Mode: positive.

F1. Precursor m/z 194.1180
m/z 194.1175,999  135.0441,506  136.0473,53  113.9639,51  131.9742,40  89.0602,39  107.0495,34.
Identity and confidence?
Composition C11H16NO2+; not identified further. (p = 0.99). Observed at 3.4 min.
Annotated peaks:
107.0495: C7H7O+ loss of C4H9NO
135.0441: C8H7O2+ loss of C3H9N
194.1175: precursor

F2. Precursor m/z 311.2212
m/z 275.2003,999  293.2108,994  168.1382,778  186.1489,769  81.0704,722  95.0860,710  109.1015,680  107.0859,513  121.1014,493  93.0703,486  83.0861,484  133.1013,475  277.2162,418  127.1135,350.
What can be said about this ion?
Composition C18H31O4+; not identified further. (p = 1.00). Observed at 3.6 min.
Annotated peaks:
81.0704: C6H9+
83.0861: C6H11+
93.0703: C7H9+
95.0860: C7H11+
107.0859: C8H11+
109.1015: C8H13+
275.2003: C18H27O2+ loss of 2 H2O
293.2108: C18H29O3+ loss of H2O

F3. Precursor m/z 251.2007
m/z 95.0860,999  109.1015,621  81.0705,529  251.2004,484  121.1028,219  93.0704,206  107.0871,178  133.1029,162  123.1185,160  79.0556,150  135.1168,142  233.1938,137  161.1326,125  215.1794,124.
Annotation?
Composition C16H27O2+; not identified further. (p = 1.00). Observed at 3.7 min.
Annotated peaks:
81.0705: C6H9+
93.0704: C7H9+
95.0860: C7H11+
109.1015: C8H13+
161.1326: C12H17+ loss of C4H10O2
215.1794: C16H23+ loss of 2 H2O
251.2004: precursor

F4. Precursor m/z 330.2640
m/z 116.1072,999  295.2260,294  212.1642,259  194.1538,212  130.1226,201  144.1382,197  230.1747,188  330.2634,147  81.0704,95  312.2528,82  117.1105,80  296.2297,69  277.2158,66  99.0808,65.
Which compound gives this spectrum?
Composition C18H36NO4+; not identified further. (p = 0.98). Observed at 3.4 min.
Annotated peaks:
81.0704: C6H9+
99.0808: C6H11O+
116.1072: C6H14NO+
130.1226: C7H16NO+
144.1382: C8H18NO+
212.1642: C12H22NO2+
230.1747: C12H24NO3+
277.2158: C18H29O2+ loss of 2 H2O + NH3
295.2260: C18H31O3+ loss of H2O + NH3
312.2528: C18H34NO3+ loss of H2O
330.2634: precursor

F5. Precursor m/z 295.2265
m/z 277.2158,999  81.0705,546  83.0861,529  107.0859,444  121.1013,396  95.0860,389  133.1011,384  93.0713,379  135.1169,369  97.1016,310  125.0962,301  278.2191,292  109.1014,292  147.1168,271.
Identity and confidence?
Composition C18H31O3+; not identified further. (p = 1.00). Observed at 3.4 min.
Annotated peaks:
81.0705: C6H9+
83.0861: C6H11+
95.0860: C7H11+
97.1016: C7H13+
107.0859: C8H11+
109.1014: C8H13+
125.0962: C8H13O+
147.1168: C11H15+
277.2158: C18H29O2+ loss of H2O

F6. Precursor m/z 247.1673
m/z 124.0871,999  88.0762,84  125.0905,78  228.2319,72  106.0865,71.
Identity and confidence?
Composition C14H24NaO2+; not identified further. Another ion of the same compound would help confirm this. (p = 0.98). Observed at 3.6 min.

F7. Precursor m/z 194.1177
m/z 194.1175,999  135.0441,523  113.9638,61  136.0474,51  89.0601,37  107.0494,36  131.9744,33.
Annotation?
Composition C11H16NO2+; not identified further. (p = 0.99). Observed at 3.5 min.
Annotated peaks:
107.0494: C7H7O+ loss of C4H9NO
135.0441: C8H7O2+ loss of C3H9N
194.1175: precursor

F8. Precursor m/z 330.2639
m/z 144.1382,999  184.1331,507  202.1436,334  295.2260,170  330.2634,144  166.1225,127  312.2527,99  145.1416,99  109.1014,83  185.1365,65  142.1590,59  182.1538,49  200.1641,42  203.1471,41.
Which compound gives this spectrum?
Composition C18H36NO4+; not identified further. (p = 0.98). Observed at 3.5 min.
Annotated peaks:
109.1014: C8H13+
142.1590: C9H20N+
144.1382: C8H18NO+
166.1225: C10H16NO+
182.1538: C11H20NO+
184.1331: C10H18NO2+
200.1641: C11H22NO2+
202.1436: C10H20NO3+
295.2260: C18H31O3+ loss of H2O + NH3
312.2527: C18H34NO3+ loss of H2O
330.2634: precursor

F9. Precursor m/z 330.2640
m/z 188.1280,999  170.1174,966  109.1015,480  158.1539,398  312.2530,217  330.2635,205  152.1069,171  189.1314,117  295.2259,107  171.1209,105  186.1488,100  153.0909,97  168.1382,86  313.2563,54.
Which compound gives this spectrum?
Ion C18H36NO4+, likely [M+H]+ of C18H35NO4; structure open. (p = 0.77). Observed at 3.6 min.
Annotated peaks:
109.1015: C8H13+
152.1069: C9H14NO+
153.0909: C9H13O2+
158.1539: C9H20NO+
168.1382: C10H18NO+
170.1174: C9H16NO2+
186.1488: C10H20NO2+
188.1280: C9H18NO3+
295.2259: C18H31O3+ loss of H2O + NH3
312.2530: C18H34NO3+ loss of H2O
330.2635: precursor

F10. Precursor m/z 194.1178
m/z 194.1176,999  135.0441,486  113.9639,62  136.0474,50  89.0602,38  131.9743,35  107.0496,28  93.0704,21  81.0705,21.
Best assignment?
Composition C11H16NO2+; not identified further. (p = 0.99). Observed at 3.6 min.
Annotated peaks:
81.0705: C6H9+
93.0704: C7H9+
107.0496: C7H7O+ loss of C4H9NO
135.0441: C8H7O2+ loss of C3H9N
194.1176: precursor

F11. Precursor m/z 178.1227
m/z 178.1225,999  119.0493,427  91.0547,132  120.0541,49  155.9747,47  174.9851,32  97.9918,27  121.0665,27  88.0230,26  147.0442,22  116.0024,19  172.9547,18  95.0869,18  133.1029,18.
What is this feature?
Composition C11H16NO+; not identified further. (p = 1.00). Observed at 3.6 min.
Annotated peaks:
91.0547: C7H7+ loss of C4H9NO
119.0493: C8H7O+ loss of C3H9N
178.1225: precursor

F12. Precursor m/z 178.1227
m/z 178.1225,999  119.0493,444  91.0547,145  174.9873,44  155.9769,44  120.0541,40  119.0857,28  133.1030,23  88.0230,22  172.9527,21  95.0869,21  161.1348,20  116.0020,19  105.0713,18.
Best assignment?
Composition C11H16NO+; not identified further. (p = 1.00). Observed at 3.5 min.
Annotated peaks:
91.0547: C7H7+ loss of C4H9NO
119.0493: C8H7O+ loss of C3H9N
119.0857: C9H11+ loss of C2H5NO
178.1225: precursor

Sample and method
Source given for the study: Homo sapiens
Mass spectrometer: Q Exactive
Preparation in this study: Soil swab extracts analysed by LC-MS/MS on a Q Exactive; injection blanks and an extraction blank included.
Time: 14 days since placement
Health: post rupture
Setting: pine forest
Material: soil beneath corpse left hip
Treatment: corpse decomposition
Title: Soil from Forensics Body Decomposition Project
